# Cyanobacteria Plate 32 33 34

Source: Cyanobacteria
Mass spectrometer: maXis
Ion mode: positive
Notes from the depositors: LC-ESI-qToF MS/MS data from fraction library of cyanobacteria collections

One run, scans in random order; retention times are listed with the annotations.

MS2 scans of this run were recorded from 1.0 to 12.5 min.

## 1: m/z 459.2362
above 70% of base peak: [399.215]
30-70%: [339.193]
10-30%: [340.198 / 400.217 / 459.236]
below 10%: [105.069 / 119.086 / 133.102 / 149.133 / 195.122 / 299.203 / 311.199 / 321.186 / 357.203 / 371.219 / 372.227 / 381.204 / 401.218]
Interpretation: C24H36NaO7+; most likely C24H36O7 as [M+Na]+. No structure assigned. (p = 0.95). Retention 354 s.
Peaks:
- 105.069 C8H9+
- 339.193 C20H28NaO3+
- 459.236 precursor

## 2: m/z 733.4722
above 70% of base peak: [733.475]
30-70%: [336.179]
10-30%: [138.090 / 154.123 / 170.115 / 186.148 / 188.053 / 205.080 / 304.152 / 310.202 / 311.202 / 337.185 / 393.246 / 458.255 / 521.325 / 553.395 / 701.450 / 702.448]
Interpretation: C39H65N4O9+; most likely C39H64N4O9 as [M+H]+. No structure assigned. Class: Peptidomimetics. (p = 0.92). Retention 187 s.
Peaks:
- 138.090 C8H12NO+
- 154.123 C9H16NO+
- 186.148 C10H20NO2+
- 188.053 C5H8N4O4+•
- 310.202 C17H28NO4+
- 311.202 C21H27O2+
- 393.246 C19H37O8+
- 458.255 C26H36NO6+
- 521.325 C28H45N2O7+
- 553.395 C29H53N4O6+
- 701.450 C38H61N4O8+ (loss of CH4O)
- 733.475 precursor

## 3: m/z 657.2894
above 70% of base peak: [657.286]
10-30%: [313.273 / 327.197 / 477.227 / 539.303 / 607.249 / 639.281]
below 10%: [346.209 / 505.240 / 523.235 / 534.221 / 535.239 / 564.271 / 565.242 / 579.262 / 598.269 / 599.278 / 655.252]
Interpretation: Level 4: C34H39F3N4O6 | [M+H]+. Retention 325 s.
Peaks:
- 579.262 C31H36FN4O6+ (loss of C3H4F2)
- 598.269 C32H38F2N3O6+ (loss of C2H2FN)
- 599.278 C32H39F2N3O6+•
- 639.281 C34H38F3N4O5+ (loss of H2O)
- 657.286 precursor

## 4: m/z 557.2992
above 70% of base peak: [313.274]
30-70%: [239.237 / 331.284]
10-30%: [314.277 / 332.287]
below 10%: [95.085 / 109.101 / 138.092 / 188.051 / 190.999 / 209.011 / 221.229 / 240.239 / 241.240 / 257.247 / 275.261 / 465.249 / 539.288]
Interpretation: C25H49O11S+; most likely C25H48O11S as [M+H]+. No structure assigned. (p = 0.99). Retention 274 s.
Peaks:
- 95.085 C7H11+
- 109.101 C8H13+
- 239.237 C16H31O+
- 257.247 C16H33O2+
- 313.274 C19H37O3+
- 331.284 C19H39O4+
- 465.249 C22H41O8S+ (loss of C3H8O3)
- 539.288 C25H47O10S+ (loss of H2O)

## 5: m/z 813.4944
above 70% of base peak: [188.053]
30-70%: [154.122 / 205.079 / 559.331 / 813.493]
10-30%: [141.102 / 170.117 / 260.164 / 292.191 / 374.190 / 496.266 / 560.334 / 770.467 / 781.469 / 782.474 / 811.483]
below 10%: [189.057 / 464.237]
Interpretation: C43H69N6O7S+; most likely C43H68N6O7S as [M+H]+. No structure assigned. Class: Peptidomimetics. (p = 0.95). Retention 217 s.
Peaks:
- 141.102 C7H13N2O+
- 170.117 C9H16NO2+
- 188.053 C11H10NS+
- 205.079 C11H13N2S+
- 260.164 C16H22NO2+
- 292.191 C17H26NO3+
- 496.266 C28H38N3O3S+
- 770.467 C42H66N4O7S+•
- 781.469 C42H65N6O6S+ (loss of CH4O)
- 782.474 C42H66N6O6S+•
- 813.493 precursor
Chance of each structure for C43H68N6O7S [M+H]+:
- CCC(C)C(C(CC(=O)N1CCCC1C(OC)C(C)C(=O)NC(Cc1ccccc1)c1nccs1)OC)N(C)C(=O)C(NC(=O)C(C(C)C)N(C)C(C)=O)C(C)C: 0.10
- other: 0.90

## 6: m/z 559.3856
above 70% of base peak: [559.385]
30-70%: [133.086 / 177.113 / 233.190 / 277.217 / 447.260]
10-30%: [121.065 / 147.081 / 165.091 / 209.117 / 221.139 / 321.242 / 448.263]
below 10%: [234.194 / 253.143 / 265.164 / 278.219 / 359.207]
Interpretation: C30H55O9+; most likely C30H54O9 as [M+H]+. No structure assigned. (p = 0.98). Retention 326 s.
Peaks:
- 121.065 C8H9O+
- 133.086 C6H13O3+
- 147.081 C10H11O+
- 165.091 C10H13O2+
- 177.113 C8H17O4+
- 209.117 C12H17O3+
- 221.139 C10H21O5+
- 233.190 C16H25O+
- 253.143 C14H21O4+
- 265.164 C12H25O6+
- 277.217 C18H29O2+
- 321.242 C20H33O3+
- 359.207 C18H31O7+
- 447.260 C22H39O9+
- 559.385 precursor
Chance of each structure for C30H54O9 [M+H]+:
- Anapoe-X-114, CC(C)(C)CC(C)(C)c1ccc(OCCOCCOCCOCCOCCOCCOCCOCCO)cc1: 0.46
- other: 0.54

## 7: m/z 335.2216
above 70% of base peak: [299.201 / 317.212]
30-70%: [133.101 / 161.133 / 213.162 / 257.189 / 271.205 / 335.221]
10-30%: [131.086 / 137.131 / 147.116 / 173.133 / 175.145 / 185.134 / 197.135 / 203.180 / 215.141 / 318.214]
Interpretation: The ion is C20H31O4+. (p = 1.00). Retention 240 s.
Peaks:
- 131.086 C10H11+
- 133.101 C10H13+
- 147.116 C11H15+
- 161.133 C12H17+
- 173.133 C13H17+
- 185.134 C14H17+
- 203.180 C15H23+
- 213.162 C16H21+
- 257.189 C18H25O+ (loss of C2H6O3)
- 271.205 C19H27O+ (loss of CH2O2 + H2O)
- 299.201 C20H27O2+ (loss of 2 H2O)
- 317.212 C20H29O3+ (loss of H2O)
- 335.221 precursor

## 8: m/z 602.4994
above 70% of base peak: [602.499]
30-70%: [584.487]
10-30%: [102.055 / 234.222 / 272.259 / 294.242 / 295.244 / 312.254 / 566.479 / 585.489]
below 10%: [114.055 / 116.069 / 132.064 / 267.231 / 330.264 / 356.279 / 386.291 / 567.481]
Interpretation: C34H68NO7+; most likely C34H67NO7 as [M+H]+. No structure assigned. (p = 0.82). Retention 604 s.
Peaks:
- 102.055 C4H8NO2+
- 114.055 C5H8NO2+
- 116.069 C5H10NO2+
- 132.064 C5H10NO3+
- 234.222 C16H28N+
- 267.231 C17H31O2+
- 272.259 C16H34NO2+
- 294.242 C18H32NO2+
- 312.254 C18H34NO3+
- 330.264 C18H36NO4+
- 356.279 C20H38NO4+
- 386.291 C21H40NO5+
- 566.479 C34H64NO5+ (loss of 2 H2O)
- 584.487 C34H66NO6+ (loss of H2O)
- 602.499 precursor

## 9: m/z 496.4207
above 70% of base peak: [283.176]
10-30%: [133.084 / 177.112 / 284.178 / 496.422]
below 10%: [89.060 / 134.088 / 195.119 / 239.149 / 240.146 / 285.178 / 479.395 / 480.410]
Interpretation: C26H58NO7+; most likely C26H54O7 as [M+NH4]+. No structure assigned. (p = 0.97). Retention 466 s.
Peaks:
- 283.176 C12H27O7+
- 479.395 C26H55O7+ (loss of NH3)
- 496.422 precursor
Chance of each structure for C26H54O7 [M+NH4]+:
- 3,6,9,12,15,18-Hexaoxadotriacontan-1-ol, CCCCCCCCCCCCCCOCCOCCOCCOCCOCCOCCO: 0.28
- CCCCCCCCCCCCC(C)OCCOCCOCCOCCOCCOCCO (in silico): 0.05
- other: 0.67

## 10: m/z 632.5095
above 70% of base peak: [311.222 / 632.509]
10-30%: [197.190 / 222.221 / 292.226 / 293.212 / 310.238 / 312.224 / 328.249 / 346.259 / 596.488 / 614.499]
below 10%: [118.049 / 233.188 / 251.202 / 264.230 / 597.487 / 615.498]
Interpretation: C35H70NO8+; most likely C35H69NO8 as [M+H]+. No structure assigned. (p = 0.91). Retention 602 s.
Peaks:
- 118.049 C4H8NO3+
- 197.190 C13H25O+
- 222.221 C15H28N+
- 251.202 C16H27O2+
- 292.226 C18H30NO2+
- 293.212 C18H29O3+
- 310.238 C18H32NO3+
- 311.222 C18H31O4+
- 328.249 C18H34NO4+
- 346.259 C18H36NO5+
- 596.488 C35H66NO6+ (loss of 2 H2O)
- 614.499 C35H68NO7+ (loss of H2O)
- 632.509 precursor

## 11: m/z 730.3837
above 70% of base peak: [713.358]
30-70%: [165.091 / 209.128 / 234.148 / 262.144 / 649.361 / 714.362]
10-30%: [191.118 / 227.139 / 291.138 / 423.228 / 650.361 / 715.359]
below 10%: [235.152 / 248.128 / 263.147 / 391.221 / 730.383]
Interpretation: C37H56N5O8S+; most likely C37H52N4O8S as [M+NH4]+. No structure assigned. (p = 0.94). Retention 197 s.
Peaks:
- 165.091 C10H13O2+
- 191.118 C11H15N2O+
- 209.128 C11H17N2O2+
- 227.139 C11H19N2O3+
- 234.148 C14H20NO2+
- 248.128 C14H18NO3+
- 262.144 C15H20NO3+
- 713.358 C37H53N4O8S+ (loss of NH3)
- 715.359 C36H53N5O8S+•
- 730.383 precursor

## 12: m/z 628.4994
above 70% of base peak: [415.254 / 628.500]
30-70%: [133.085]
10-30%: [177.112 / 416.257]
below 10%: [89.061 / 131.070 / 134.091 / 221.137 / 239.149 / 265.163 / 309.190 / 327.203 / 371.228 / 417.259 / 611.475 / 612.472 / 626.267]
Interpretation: C32H70NO10+; most likely C32H66O10 as [M+NH4]+. No structure assigned. (p = 0.91). Retention 455 s.
Peaks:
- 133.085 C6H13O3+
- 177.112 C8H17O4+
- 327.203 C14H31O8+
- 371.228 C16H35O9+
- 415.254 C18H39O10+
- 611.475 C32H67O10+ (loss of NH3)
- 628.500 precursor
Chance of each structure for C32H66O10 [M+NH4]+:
- CCCCCCCCCCCCCCOCCOCCOCCOCCOCCOCCOCCOCCOCCO: 0.39
- CCCCCCCCCCCCC(C)OCCOCCOCCOCCOCCOCCOCCOCCOCCO (in silico): 0.04
- other: 0.57

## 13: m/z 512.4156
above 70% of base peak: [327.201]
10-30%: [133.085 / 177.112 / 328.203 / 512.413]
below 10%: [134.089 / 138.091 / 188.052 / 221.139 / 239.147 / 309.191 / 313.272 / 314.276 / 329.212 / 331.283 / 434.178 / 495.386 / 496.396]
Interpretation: C26H58NO8+; most likely C26H54O8 as [M+NH4]+. No structure assigned. Class: Organooxygen compounds. (p = 0.93). Retention 383 s.
Peaks:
- 133.085 C6H13O3+
- 177.112 C8H17O4+
- 327.201 C14H31O8+
- 495.386 C26H55O8+ (loss of NH3)
- 512.413 precursor
Chance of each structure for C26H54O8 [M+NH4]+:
- Dodecylheptaglycol, CCCCCCCCCCCCOCCOCCOCCOCCOCCOCCOCCO: 0.18
- CCCCCCCCCCC(C)OCCOCCOCCOCCOCCOCCOCCO (in silico): 0.07
- CCCCCCCC(CCCC)OCCOCCOCCOCCOCCOCCOCCO: 0.06
- other: 0.69

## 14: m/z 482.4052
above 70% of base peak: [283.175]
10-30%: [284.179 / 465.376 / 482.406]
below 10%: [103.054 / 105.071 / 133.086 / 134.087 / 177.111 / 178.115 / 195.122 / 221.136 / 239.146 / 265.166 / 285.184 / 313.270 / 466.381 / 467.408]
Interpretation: C25H56NO7+; most likely C25H52O7 as [M+NH4]+. No structure assigned. Class: Organooxygen compounds. (p = 0.97). Retention 427 s.
Peaks:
- 283.175 C12H27O7+
- 465.376 C25H53O7+ (loss of NH3)
- 482.406 precursor
Chance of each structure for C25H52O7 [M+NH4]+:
- CCCCCCCCCCCCCOCCOCCOCCOCCOCCOCCO: 0.30
- CCCCCCCCCCCC(C)OCCOCCOCCOCCOCCOCCO (in silico): 0.06
- CCCCCCC(CCCCC)COCCOCCOCCOCCOCCOCCO: 0.03
- other: 0.61

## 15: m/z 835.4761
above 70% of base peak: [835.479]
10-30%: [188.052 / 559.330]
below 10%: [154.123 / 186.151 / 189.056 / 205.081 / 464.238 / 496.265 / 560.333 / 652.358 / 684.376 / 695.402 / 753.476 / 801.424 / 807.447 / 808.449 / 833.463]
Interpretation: C43H68N6NaO7S+; most likely C43H68N6O7S as [M+Na]+. No structure assigned. Class: Peptidomimetics. This ion alone may not settle the call. (p = 0.91). Retention 217 s.
Peaks:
- 154.123 C9H16NO+
- 753.476 C41H65N6O5S+ (loss of C2H3NaO2)
- 807.447 C41H64N6NaO7S+ (loss of C2H4)
- 808.449 C41H65N6NaO7S+•
- 835.479 precursor

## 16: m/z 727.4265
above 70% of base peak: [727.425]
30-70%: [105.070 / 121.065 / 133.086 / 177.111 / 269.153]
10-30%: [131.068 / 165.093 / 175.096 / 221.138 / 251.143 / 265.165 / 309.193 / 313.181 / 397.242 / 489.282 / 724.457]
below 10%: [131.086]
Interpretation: The ion is C38H63O13+. This ion alone may not settle the call. (p = 0.91). Retention 227 s.
Peaks:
- 105.070 C8H9+
- 121.065 C8H9O+
- 131.086 C10H11+
- 133.086 C6H13O3+
- 175.096 C8H15O4+
- 221.138 C10H21O5+
- 251.143 C18H19O+
- 265.165 C12H25O6+
- 269.153 C18H21O2+
- 313.181 C20H25O3+
- 397.242 C18H37O9+
- 489.282 C28H41O7+
- 727.425 precursor

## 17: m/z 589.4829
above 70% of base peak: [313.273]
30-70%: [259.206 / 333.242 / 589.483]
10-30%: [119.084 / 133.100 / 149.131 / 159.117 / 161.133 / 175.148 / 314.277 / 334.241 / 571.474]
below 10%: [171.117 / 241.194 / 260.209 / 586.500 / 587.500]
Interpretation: C37H65O5+; most likely C37H64O5 as [M+H]+. No structure assigned. Class: Glycerolipids. (p = 0.98). Retention 619 s.
Peaks:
- 119.084 C9H11+
- 159.117 C12H15+
- 161.133 C12H17+
- 171.117 C13H15+
- 175.148 C13H19+
- 241.194 C18H25+
- 259.206 C18H27O+
- 313.273 C19H37O3+
- 333.242 C21H33O3+
- 571.474 C37H63O4+ (loss of H2O)
- 589.483 precursor

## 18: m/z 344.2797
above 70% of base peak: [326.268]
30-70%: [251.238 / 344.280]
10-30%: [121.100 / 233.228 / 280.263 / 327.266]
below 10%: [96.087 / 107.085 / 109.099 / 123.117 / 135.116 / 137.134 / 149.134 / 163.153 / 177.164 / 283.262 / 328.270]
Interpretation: The ion is C19H38NO4+. Class: Carboxylic acids and derivatives. (p = 1.00). Retention 375 s.
Peaks:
- 107.085 C8H11+
- 121.100 C9H13+
- 123.117 C9H15+
- 135.116 C10H15+
- 177.164 C13H21+
- 251.238 C17H31O+ (loss of C2H7NO3)
- 280.263 C18H34NO+ (loss of CH2O2 + H2O)
- 283.262 C18H35O2+ (loss of CH3NO2)
- 326.268 C19H36NO3+ (loss of H2O)
- 344.280 precursor

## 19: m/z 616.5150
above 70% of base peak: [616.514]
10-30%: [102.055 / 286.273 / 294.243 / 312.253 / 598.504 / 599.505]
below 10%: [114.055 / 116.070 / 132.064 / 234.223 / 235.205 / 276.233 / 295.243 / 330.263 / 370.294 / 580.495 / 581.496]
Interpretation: C35H70NO7+; most likely C35H69NO7 as [M+H]+. No structure assigned. (p = 0.97). Retention 620 s.
Peaks:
- 102.055 C4H8NO2+
- 114.055 C5H8NO2+
- 116.070 C5H10NO2+
- 234.223 C16H28N+
- 235.205 C16H27O+
- 276.233 C18H30NO+
- 286.273 C17H36NO2+
- 294.243 C18H32NO2+
- 295.243 C22H31+
- 312.253 C18H34NO3+
- 330.263 C18H36NO4+
- 370.294 C21H40NO4+
- 580.495 C35H66NO5+ (loss of 2 H2O)
- 598.504 C35H68NO6+ (loss of H2O)
- 616.514 precursor

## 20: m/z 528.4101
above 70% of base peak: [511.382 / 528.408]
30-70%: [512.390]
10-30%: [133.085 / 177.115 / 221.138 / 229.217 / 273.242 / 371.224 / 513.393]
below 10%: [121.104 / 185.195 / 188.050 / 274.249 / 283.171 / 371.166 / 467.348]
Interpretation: C26H58NO9+; most likely C26H54O9 as [M+NH4]+. No structure assigned. (p = 0.97). Retention 301 s.
Peaks:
- 133.085 C6H13O3+
- 177.115 C11H15NO+•
- 221.138 C10H21O5+
- 229.217 C14H29O2+
- 273.242 C16H33O3+
- 511.382 C26H55O9+ (loss of NH3)
- 528.408 precursor
Chance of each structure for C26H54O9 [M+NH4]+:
- CCCCCCCCCCOCCOCCOCCOCCOCCOCCOCCOCCO: 0.48
- CC(C)CCCCCCCOCCOCCOCCOCCOCCOCCOCCOCCO: 0.05
- CCCCCC(CCC)COCCOCCOCCOCCOCCOCCOCCOCCO: 0.04
- other: 0.43

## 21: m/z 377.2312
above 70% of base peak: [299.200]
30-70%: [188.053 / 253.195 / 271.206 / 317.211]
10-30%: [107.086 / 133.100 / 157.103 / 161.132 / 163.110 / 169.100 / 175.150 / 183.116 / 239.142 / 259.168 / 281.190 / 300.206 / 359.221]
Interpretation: The ion is C22H33O5+. (p = 1.00). Retention 356 s.
Peaks:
- 107.086 C8H11+
- 161.132 C12H17+
- 169.100 C13H13+
- 183.116 C14H15+
- 253.195 C19H25+
- 259.168 C17H23O2+
- 271.206 C19H27O+
- 281.190 C20H25O+ (loss of C2H8O4)
- 299.200 C20H27O2+ (loss of C2H6O3)
- 317.211 C20H29O3+ (loss of C2H4O2)
- 359.221 C22H31O4+ (loss of H2O)

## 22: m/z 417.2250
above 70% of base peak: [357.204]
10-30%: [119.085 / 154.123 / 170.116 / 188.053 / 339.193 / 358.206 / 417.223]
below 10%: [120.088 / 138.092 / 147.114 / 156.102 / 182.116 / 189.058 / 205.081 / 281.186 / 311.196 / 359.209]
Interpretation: C22H34NaO6+; most likely C22H34O6 as [M+Na]+. No structure assigned. (p = 0.94). Retention 240 s.
Peaks:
- 119.085 C9H11+
- 281.186 C18H26NaO+
- 339.193 C20H28NaO3+ (loss of C2H6O3)
- 357.204 C20H30NaO4+ (loss of C2H4O2)

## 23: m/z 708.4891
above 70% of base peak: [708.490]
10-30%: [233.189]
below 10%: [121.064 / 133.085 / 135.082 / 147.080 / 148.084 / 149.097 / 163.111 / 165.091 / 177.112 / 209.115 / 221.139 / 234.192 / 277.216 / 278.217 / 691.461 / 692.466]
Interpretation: C36H70NO12+; most likely C36H66O12 as [M+NH4]+. No structure assigned. (p = 0.94). Retention 319 s.
Peaks:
- 121.064 C8H9O+
- 133.085 C6H13O3+
- 147.080 C10H11O+
- 163.111 C11H15O+
- 165.091 C10H13O2+
- 177.112 C8H17O4+
- 221.139 C10H21O5+
- 233.189 C16H25O+
- 277.216 C18H29O2+
- 691.461 C36H67O12+ (loss of NH3)
- 708.490 precursor
Chance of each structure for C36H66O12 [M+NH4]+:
- Octoxynol-11, CC(C)(C)CC(C)(C)c1ccc(OCCOCCOCCOCCOCCOCCOCCOCCOCCOCCOCCO)cc1: 0.51
- CCCCCCCCc1ccc(OCCOCCOCCOCCOCCOCCOCCOCCOCCOCCOCCO)cc1: 0.11
- other: 0.38

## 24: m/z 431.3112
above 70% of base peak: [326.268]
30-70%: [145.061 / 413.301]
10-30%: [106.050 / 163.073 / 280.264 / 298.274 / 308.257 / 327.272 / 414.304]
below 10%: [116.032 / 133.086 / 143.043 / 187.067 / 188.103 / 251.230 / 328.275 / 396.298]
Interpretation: C22H43N2O6+; most likely C22H42N2O6 as [M+H]+. No structure assigned. Class: Carboxylic acids and derivatives. (p = 0.96). Retention 315 s.
Peaks:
- 106.050 C3H8NO3+
- 145.061 C5H9N2O3+
- 280.264 C18H34NO+
- 298.274 C18H36NO2+
- 308.257 C19H34NO2+
- 326.268 C19H36NO3+
- 413.301 C22H41N2O5+ (loss of H2O)
Chance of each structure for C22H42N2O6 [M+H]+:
- N-3-hydroxy-13-methyl-hexadecanoyl glycyl-serine, CC(C)CCCCCCCCCCCC(O)CC(=O)NCC(=O)NC(CO)C(=O)O: 0.46
- CCCCCCCCCCCCCCC(O)CC(=O)NCC(=O)NC(CO)C(=O)O (in silico): 0.04
- other: 0.50
